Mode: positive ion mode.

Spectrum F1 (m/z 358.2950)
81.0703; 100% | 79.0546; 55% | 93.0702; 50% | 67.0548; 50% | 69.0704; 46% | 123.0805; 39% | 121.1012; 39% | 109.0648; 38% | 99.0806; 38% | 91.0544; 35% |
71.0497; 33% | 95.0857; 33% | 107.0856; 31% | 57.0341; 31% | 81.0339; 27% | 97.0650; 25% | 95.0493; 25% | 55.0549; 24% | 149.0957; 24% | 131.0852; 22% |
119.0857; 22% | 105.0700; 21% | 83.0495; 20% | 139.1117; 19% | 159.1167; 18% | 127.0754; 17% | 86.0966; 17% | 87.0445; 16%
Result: Ion formula C20H40NO4+; adduct and structure open. Confidence 0.99. It comes off at 6.2 min.
Assigned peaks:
55.0549 C4H7+
57.0341 C3H5O+
67.0548 C5H7+
69.0704 C5H9+
71.0497 C4H7O+
79.0546 C6H7+
81.0339 C5H5O+
81.0703 C6H9+
83.0495 C5H7O+
86.0966 C5H12N+
87.0445 C4H7O2+
91.0544 C7H7+
93.0702 C7H9+
95.0493 C6H7O+
95.0857 C7H11+
97.0650 C6H9O+
99.0806 C6H11O+
105.0700 C8H9+
107.0856 C8H11+
109.0648 C7H9O+
119.0857 C9H11+
121.1012 C9H13+
123.0805 C8H11O+
127.0754 C7H11O2+
131.0852 C10H11+
139.1117 C9H15O+
149.0957 C10H13O+
159.1167 C12H15+ (loss of C8H25NO4)

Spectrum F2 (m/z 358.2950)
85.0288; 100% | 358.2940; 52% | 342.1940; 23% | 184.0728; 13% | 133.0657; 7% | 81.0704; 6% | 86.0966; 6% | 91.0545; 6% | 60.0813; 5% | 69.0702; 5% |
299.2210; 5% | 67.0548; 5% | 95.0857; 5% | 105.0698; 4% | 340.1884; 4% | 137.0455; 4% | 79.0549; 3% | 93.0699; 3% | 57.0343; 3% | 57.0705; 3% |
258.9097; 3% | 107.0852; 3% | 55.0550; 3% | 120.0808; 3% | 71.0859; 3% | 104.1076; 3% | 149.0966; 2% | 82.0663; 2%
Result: acylcarnitine; CAR 13:0; C20H39NO4; [M+H]+. It comes off at 5.8 min.
Assigned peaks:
60.0813 C3H10N+
67.0548 C5H7+
69.0702 C5H9+
81.0704 C6H9+
85.0288 C4H5O2+
86.0966 C5H12N+
91.0545 C7H7+
95.0857 C7H11+
105.0698 C8H9+
133.0657 C9H9O+
299.2210 C17H31O4+ (loss of C3H9N)
358.2940 C20H40NO4+ (precursor)

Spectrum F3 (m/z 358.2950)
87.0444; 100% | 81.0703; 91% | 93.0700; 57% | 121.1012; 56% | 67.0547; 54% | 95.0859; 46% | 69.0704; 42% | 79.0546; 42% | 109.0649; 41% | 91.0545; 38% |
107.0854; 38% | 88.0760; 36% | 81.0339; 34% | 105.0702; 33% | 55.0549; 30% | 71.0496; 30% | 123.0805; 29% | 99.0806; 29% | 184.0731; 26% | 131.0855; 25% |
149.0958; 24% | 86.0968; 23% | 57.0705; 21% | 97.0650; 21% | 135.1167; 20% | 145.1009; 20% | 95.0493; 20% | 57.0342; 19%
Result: Ion formula C20H40NO4+; adduct and structure open. Confidence 0.99. It comes off at 6.3 min.
Assigned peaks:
55.0549 C4H7+
57.0342 C3H5O+
57.0705 C4H9+
67.0547 C5H7+
69.0704 C5H9+
71.0496 C4H7O+
79.0546 C6H7+
81.0339 C5H5O+
81.0703 C6H9+
87.0444 C4H7O2+
91.0545 C7H7+
93.0700 C7H9+
95.0493 C6H7O+
95.0859 C7H11+
97.0650 C6H9O+
99.0806 C6H11O+
105.0702 C8H9+
107.0854 C8H11+
109.0649 C7H9O+
121.1012 C9H13+
123.0805 C8H11O+
131.0855 C10H11+
135.1167 C10H15+
145.1009 C11H13+
149.0958 C10H13O+

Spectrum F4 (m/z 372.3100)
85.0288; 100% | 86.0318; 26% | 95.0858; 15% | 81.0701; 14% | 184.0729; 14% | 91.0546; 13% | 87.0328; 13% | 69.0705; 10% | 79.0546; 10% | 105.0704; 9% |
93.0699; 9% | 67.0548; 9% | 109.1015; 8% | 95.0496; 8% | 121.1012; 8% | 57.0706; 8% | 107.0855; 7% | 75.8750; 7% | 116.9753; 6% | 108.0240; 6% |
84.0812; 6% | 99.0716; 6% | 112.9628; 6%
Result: Ion formula C21H42NO4+; adduct and structure open. Likely class: Fatty Acyls. Confidence 0.99. It comes off at 5.8 min.
Assigned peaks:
57.0706 C4H9+
67.0548 C5H7+
69.0705 C5H9+
79.0546 C6H7+
81.0701 C6H9+
84.0812 C5H10N+
85.0288 C4H5O2+
91.0546 C7H7+
93.0699 C7H9+
95.0496 C6H7O+
95.0858 C7H11+
105.0704 C8H9+
107.0855 C8H11+
109.1015 C8H13+
121.1012 C9H13+

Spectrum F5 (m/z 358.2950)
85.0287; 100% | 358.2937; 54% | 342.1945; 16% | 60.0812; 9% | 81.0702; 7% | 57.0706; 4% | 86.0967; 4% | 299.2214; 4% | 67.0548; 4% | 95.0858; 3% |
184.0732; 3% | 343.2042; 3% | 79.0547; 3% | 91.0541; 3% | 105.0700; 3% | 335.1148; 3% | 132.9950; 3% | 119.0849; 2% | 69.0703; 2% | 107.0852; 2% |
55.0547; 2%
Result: Lipid: CAR 13:0 (C20H39NO4, [M+H]+). It comes off at 5.8 min.
Assigned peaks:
57.0706 C4H9+
60.0812 C3H10N+
81.0702 C6H9+
85.0287 C4H5O2+
86.0967 C5H12N+
299.2214 C17H31O4+ (loss of C3H9N)
358.2937 C20H40NO4+ (precursor)

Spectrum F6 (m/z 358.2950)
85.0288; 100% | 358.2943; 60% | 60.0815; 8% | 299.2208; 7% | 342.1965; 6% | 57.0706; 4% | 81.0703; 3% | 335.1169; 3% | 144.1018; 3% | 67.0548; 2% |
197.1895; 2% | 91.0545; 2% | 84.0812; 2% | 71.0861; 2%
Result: Fragments are those of a acylcarnitine. Mass fits CAR 13:0, C20H39NO4, as [M+H]+. Branching and the place of the chain on the backbone are not determined. It comes off at 5.8 min.
Assigned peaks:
60.0815 C3H10N+
85.0288 C4H5O2+
299.2208 C17H31O4+ (loss of C3H9N)
358.2943 C20H40NO4+ (precursor)

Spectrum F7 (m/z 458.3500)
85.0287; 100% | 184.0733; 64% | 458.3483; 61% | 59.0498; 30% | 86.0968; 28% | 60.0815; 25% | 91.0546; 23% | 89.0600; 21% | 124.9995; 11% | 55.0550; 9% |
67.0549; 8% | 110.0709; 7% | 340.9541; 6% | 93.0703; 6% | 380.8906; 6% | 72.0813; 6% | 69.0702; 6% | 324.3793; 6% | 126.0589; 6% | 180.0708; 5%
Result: [M+H]+ of CAR 18:1;O2, C25H47NO6 (rule-based lipid annotation). Only the carbons, unsaturation and extra oxygens of the chain are known. It comes off at 5.8 min.
Assigned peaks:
55.0550 C4H7+
59.0498 C3H7O+
60.0815 C3H10N+
67.0549 C5H7+
69.0702 C5H9+
72.0813 C4H10N+
85.0287 C4H5O2+
86.0968 C5H12N+
91.0546 C7H7+
93.0703 C7H9+
458.3483 C25H48NO6+ (precursor)

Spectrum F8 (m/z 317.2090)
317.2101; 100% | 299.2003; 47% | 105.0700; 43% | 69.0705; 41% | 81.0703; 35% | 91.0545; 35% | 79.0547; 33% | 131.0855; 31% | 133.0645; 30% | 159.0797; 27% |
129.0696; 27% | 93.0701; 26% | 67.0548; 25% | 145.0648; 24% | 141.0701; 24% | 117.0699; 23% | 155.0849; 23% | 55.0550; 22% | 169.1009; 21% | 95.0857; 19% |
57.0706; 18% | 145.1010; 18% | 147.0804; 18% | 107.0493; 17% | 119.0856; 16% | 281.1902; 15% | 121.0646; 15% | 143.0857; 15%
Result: Ion formula C20H29O3+; adduct and structure open. Confidence 1.00. It comes off at 5.8 min.
Assigned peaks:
55.0550 C4H7+
57.0706 C4H9+
67.0548 C5H7+
69.0705 C5H9+
79.0547 C6H7+
81.0703 C6H9+
91.0545 C7H7+
93.0701 C7H9+
95.0857 C7H11+
105.0700 C8H9+
107.0493 C7H7O+
117.0699 C9H9+
119.0856 C9H11+ (loss of C11H18O3)
121.0646 C8H9O+ (loss of C12H20O2)
129.0696 C10H9+ (loss of C10H20O3)
131.0855 C10H11+ (loss of C10H18O3)
133.0645 C9H9O+ (loss of C11H20O2)
141.0701 C11H9+ (loss of C9H20O3)
143.0857 C11H11+ (loss of C9H18O3)
145.0648 C10H9O+ (loss of C10H20O2)
145.1010 C11H13+ (loss of C9H16O3)
147.0804 C10H11O+ (loss of C10H18O2)
155.0849 C12H11+ (loss of C8H18O3)
159.0797 C11H11O+ (loss of C9H18O2)
169.1009 C13H13+ (loss of C7H16O3)
281.1902 C20H25O+ (loss of 2 H2O)
299.2003 C20H27O2+ (loss of H2O)
317.2101 C20H29O3+ (precursor)

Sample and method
Sample origin: Papio
Instrument: Q Exactive
Preparation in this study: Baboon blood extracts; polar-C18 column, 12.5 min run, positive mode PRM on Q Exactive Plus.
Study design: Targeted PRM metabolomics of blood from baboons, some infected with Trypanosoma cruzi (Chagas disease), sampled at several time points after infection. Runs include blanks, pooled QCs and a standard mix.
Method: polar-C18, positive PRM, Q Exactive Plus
Material: blood
Title: Massive UTEP BB Pos PRM 04192019
